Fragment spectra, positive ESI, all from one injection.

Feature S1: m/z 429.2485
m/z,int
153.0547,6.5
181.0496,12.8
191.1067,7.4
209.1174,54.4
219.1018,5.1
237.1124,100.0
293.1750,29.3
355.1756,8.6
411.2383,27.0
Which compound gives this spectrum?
Composition C22H37O8+; not identified further. Confidence 0.98. Retention 8.2 min.
Peak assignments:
  m/z 153.0547 C8H9O3+
  m/z 181.0496 C9H9O4+
  m/z 191.1067 C12H15O2+
  m/z 209.1174 C12H17O3+
  m/z 219.1018 C13H15O3+
  m/z 237.1124 C13H17O4+
  m/z 293.1750 C17H25O4+
  m/z 355.1756 C18H27O7+ loss of C4H10O
  m/z 411.2383 C22H35O7+ loss of H2O

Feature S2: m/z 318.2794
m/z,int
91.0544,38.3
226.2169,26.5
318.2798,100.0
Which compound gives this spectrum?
Likely formula C21H36NO ([M]+, ion C21H36NO+). Likely class: Benzene and substituted derivatives. Confidence 0.90. Retention 8.0 min.
Peak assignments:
  m/z 91.0544 C7H7+
  m/z 226.2169 C14H28NO+ loss of C7H8
  m/z 318.2798 C21H36NO+ precursor
Candidates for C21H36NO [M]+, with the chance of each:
  CC(=O)CCCCCCCCCC[N+](C)(C)Cc1ccccc1 (in silico) (0.23)
  none of these (0.77)

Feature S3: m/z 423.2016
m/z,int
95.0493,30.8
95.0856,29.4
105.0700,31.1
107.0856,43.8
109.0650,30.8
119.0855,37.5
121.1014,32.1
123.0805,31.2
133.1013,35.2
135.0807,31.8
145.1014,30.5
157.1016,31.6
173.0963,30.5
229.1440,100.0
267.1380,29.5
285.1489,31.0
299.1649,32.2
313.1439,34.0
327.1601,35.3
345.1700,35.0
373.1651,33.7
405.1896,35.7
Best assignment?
Likely formula C22H30O8 ([M+H]+, ion C22H31O8+). Confidence 0.90. Retention 7.9 min.
Peak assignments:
  m/z 95.0493 C6H7O+
  m/z 95.0856 C7H11+
  m/z 105.0700 C8H9+
  m/z 107.0856 C8H11+
  m/z 109.0650 C7H9O+
  m/z 119.0855 C9H11+
  m/z 121.1014 C9H13+
  m/z 123.0805 C8H11O+
  m/z 133.1013 C10H13+
  m/z 135.0807 C9H11O+
  m/z 145.1014 C11H13+
  m/z 157.1016 C12H13+
  m/z 173.0963 C12H13O+
  m/z 229.1440 C12H21O4+
  m/z 285.1489 C18H21O3+
  m/z 299.1649 C19H23O3+
  m/z 313.1439 C19H21O4+
  m/z 327.1601 C20H23O4+ loss of C2H8O4
  m/z 345.1700 C20H25O5+ loss of C2H6O3
  m/z 373.1651 C21H25O6+ loss of CH6O2

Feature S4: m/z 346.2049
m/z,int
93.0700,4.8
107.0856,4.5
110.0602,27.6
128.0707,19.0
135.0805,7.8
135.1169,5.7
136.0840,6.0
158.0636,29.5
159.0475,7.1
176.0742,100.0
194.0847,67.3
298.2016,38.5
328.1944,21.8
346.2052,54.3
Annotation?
Ion formula probably C17H32NO4S+. Confidence 0.87. Retention 8.1 min.
Peak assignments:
  m/z 93.0700 C7H9+
  m/z 107.0856 C8H11+
  m/z 110.0602 C6H8NO+
  m/z 128.0707 C6H10NO2+
  m/z 135.0805 C9H11O+
  m/z 135.1169 C10H15+
  m/z 158.0636 C7H12NOS+
  m/z 159.0475 C7H11O2S+
  m/z 176.0742 C7H14NO2S+
  m/z 194.0847 C7H16NO3S+
  m/z 298.2016 C16H28NO4+ loss of CH4S
  m/z 328.1944 C17H30NO3S+ loss of H2O
  m/z 346.2052 C17H32NO4S+ precursor

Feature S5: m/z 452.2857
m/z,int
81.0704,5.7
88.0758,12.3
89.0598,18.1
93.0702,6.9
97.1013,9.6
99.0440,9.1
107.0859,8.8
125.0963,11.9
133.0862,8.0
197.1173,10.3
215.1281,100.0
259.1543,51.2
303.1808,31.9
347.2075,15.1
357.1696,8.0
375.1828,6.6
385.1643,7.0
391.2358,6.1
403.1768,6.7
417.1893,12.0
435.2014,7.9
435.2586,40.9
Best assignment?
Composition C21H42NO9+; not identified further. Confidence 0.95. Retention 8.2 min.
Peak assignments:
  m/z 81.0704 C6H9+
  m/z 89.0598 C4H9O2+
  m/z 93.0702 C7H9+
  m/z 97.1013 C7H13+
  m/z 99.0440 C5H7O2+
  m/z 107.0859 C8H11+
  m/z 125.0963 C8H13O+
  m/z 133.0862 C6H13O3+
  m/z 197.1173 C11H17O3+
  m/z 215.1281 C11H19O4+
  m/z 259.1543 C13H23O5+
  m/z 303.1808 C15H27O6+
  m/z 347.2075 C17H31O7+
  m/z 435.2586 C21H39O9+ loss of NH3

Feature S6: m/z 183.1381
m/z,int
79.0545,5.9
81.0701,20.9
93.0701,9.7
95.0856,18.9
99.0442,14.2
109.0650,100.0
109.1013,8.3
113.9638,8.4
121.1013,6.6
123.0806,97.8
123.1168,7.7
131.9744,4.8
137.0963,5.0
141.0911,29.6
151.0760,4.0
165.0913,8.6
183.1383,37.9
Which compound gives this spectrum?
Composition C11H19O2+; not identified further. Confidence 0.99. Retention 7.9 min.
Peak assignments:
  m/z 79.0545 C6H7+
  m/z 81.0701 C6H9+
  m/z 93.0701 C7H9+ loss of C4H10O2
  m/z 95.0856 C7H11+ loss of C4H8O2
  m/z 99.0442 C5H7O2+ loss of C6H12
  m/z 109.0650 C7H9O+ loss of C4H10O
  m/z 109.1013 C8H13+ loss of C3H6O2
  m/z 121.1013 C9H13+ loss of C2H6O2
  m/z 123.0806 C8H11O+ loss of C3H8O
  m/z 123.1168 C9H15+ loss of C2H4O2
  m/z 137.0963 C9H13O+ loss of C2H6O
  m/z 141.0911 C8H13O2+ loss of C3H6
  m/z 183.1383 C11H19O2+ precursor

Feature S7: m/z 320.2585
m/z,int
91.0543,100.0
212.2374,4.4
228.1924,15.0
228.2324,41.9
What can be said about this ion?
Likely formula C20H34NO2 ([M]+, ion C20H34NO2+). Confidence 0.73. Retention 7.9 min.
Peak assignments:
  m/z 91.0543 C7H7+
  m/z 212.2374 C14H30N+
  m/z 228.2324 C14H30NO+ loss of C6H4O
Candidates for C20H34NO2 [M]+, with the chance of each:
  C[N+](C)(CCCCCCCCCCC(=O)O)Cc1ccccc1 (in silico) (0.20)
  none of these (0.80)

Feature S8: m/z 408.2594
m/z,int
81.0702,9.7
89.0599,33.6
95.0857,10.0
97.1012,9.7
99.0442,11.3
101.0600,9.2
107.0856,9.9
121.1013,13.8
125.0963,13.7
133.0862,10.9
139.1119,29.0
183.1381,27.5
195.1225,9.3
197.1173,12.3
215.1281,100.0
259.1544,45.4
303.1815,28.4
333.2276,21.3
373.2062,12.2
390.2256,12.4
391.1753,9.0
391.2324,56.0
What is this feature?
Likely formula C19H34O8 ([M+NH4]+, ion C19H38NO8+). Confidence 0.91. Retention 8.1 min.
Peak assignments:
  m/z 81.0702 C6H9+
  m/z 89.0599 C4H9O2+
  m/z 95.0857 C7H11+
  m/z 97.1012 C7H13+
  m/z 99.0442 C5H7O2+
  m/z 101.0600 C5H9O2+
  m/z 107.0856 C8H11+
  m/z 121.1013 C9H13+
  m/z 125.0963 C8H13O+
  m/z 133.0862 C6H13O3+
  m/z 139.1119 C9H15O+
  m/z 183.1381 C11H19O2+
  m/z 195.1225 C8H19O5+
  m/z 197.1173 C11H17O3+
  m/z 215.1281 C11H19O4+
  m/z 259.1544 C13H23O5+
  m/z 333.2276 C17H33O6+ loss of C2H5NO2
  m/z 391.2324 C19H35O8+ loss of NH3
Candidates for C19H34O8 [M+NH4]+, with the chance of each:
  O=C1CCCCCCCC(=O)OCCOCCOCCOCCOCCO1 (in silico) (0.16)
  none of these (0.84)

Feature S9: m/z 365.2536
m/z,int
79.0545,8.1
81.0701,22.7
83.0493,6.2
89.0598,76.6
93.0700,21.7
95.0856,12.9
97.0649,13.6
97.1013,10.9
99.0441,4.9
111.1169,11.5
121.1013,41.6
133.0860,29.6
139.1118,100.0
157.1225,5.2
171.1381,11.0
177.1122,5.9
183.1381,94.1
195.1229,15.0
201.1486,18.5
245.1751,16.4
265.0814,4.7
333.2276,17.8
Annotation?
Likely formula C18H36O7 ([M+H]+, ion C18H37O7+). Confidence 1.00. Retention 8.2 min.
Peak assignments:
  m/z 79.0545 C6H7+
  m/z 81.0701 C6H9+
  m/z 83.0493 C5H7O+
  m/z 89.0598 C4H9O2+
  m/z 93.0700 C7H9+
  m/z 95.0856 C7H11+
  m/z 97.0649 C6H9O+
  m/z 97.1013 C7H13+
  m/z 99.0441 C5H7O2+
  m/z 111.1169 C8H15+
  m/z 121.1013 C9H13+
  m/z 133.0860 C6H13O3+
  m/z 139.1118 C9H15O+
  m/z 157.1225 C9H17O2+
  m/z 171.1381 C10H19O2+
  m/z 177.1122 C8H17O4+
  m/z 183.1381 C11H19O2+
  m/z 195.1229 C8H19O5+
  m/z 201.1486 C11H21O3+
  m/z 245.1751 C13H25O4+
  m/z 333.2276 C17H33O6+ loss of CH4O

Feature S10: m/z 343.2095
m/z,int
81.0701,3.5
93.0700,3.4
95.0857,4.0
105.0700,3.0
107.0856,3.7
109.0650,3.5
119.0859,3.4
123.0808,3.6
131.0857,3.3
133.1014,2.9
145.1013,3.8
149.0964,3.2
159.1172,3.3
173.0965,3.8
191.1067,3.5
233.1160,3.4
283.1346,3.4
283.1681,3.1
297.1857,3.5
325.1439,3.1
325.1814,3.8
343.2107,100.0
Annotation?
Likely formula C16H32O6 ([M+Na]+, ion C16H32NaO6+). This ion alone may not settle the call. Confidence 0.92. Retention 8.1 min.
Peak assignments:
  m/z 81.0701 C6H9+
  m/z 93.0700 C7H9+
  m/z 95.0857 C7H11+
  m/z 105.0700 C8H9+
  m/z 107.0856 C8H11+
  m/z 109.0650 C7H9O+
  m/z 119.0859 C9H11+
  m/z 123.0808 C8H11O+
  m/z 131.0857 C10H11+
  m/z 133.1014 C10H13+
  m/z 145.1013 C11H13+
  m/z 149.0964 C10H13O+
  m/z 159.1172 C12H15+
  m/z 173.0965 C12H13O+
  m/z 343.2107 C16H32NaO6+ precursor

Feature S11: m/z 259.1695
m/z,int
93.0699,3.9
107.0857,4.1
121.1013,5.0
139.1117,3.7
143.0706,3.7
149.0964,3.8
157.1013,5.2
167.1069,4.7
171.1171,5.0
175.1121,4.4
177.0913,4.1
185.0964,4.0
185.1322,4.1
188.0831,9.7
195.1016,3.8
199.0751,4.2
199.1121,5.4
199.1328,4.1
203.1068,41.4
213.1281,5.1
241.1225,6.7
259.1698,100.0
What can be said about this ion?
Composition C17H23O2+; not identified further. Confidence 1.00. Retention 8.1 min.
Peak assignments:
  m/z 93.0699 C7H9+
  m/z 107.0857 C8H11+
  m/z 121.1013 C9H13+
  m/z 139.1117 C9H15O+
  m/z 149.0964 C10H13O+
  m/z 157.1013 C12H13+
  m/z 167.1069 C10H15O2+ loss of C7H8
  m/z 171.1171 C13H15+ loss of C4H8O2
  m/z 175.1121 C12H15O+ loss of C5H8O
  m/z 177.0913 C11H13O2+ loss of C6H10
  m/z 185.0964 C13H13O+ loss of C4H10O
  m/z 185.1322 C14H17+ loss of C3H6O2
  m/z 188.0831 C12H12O2+•
  m/z 199.1121 C14H15O+ loss of C3H8O
  m/z 203.1068 C13H15O2+ loss of C4H8
  m/z 213.1281 C15H17O+ loss of C2H6O
  m/z 259.1698 C17H23O2+ precursor

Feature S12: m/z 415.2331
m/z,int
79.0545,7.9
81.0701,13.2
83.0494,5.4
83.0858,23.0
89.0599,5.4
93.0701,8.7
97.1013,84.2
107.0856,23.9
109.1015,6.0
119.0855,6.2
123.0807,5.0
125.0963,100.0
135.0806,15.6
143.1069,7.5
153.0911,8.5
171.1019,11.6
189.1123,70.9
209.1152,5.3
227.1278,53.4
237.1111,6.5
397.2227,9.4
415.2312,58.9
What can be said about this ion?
Composition C21H35O8+; not identified further. Confidence 0.94. Retention 8.0 min.
Peak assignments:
  m/z 79.0545 C6H7+
  m/z 81.0701 C6H9+
  m/z 83.0494 C5H7O+
  m/z 83.0858 C6H11+
  m/z 89.0599 C4H9O2+
  m/z 93.0701 C7H9+
  m/z 97.1013 C7H13+
  m/z 107.0856 C8H11+
  m/z 109.1015 C8H13+
  m/z 119.0855 C9H11+
  m/z 123.0807 C8H11O+
  m/z 125.0963 C8H13O+
  m/z 135.0806 C9H11O+
  m/z 143.1069 C8H15O2+
  m/z 153.0911 C9H13O2+
  m/z 171.1019 C9H15O3+
  m/z 189.1123 C9H17O4+
  m/z 227.1278 C12H19O4+
  m/z 397.2227 C21H33O7+ loss of H2O
  m/z 415.2312 C21H35O8+ precursor

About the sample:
Source given for the study: environmental samples
MS platform: Q Exactive
Sample: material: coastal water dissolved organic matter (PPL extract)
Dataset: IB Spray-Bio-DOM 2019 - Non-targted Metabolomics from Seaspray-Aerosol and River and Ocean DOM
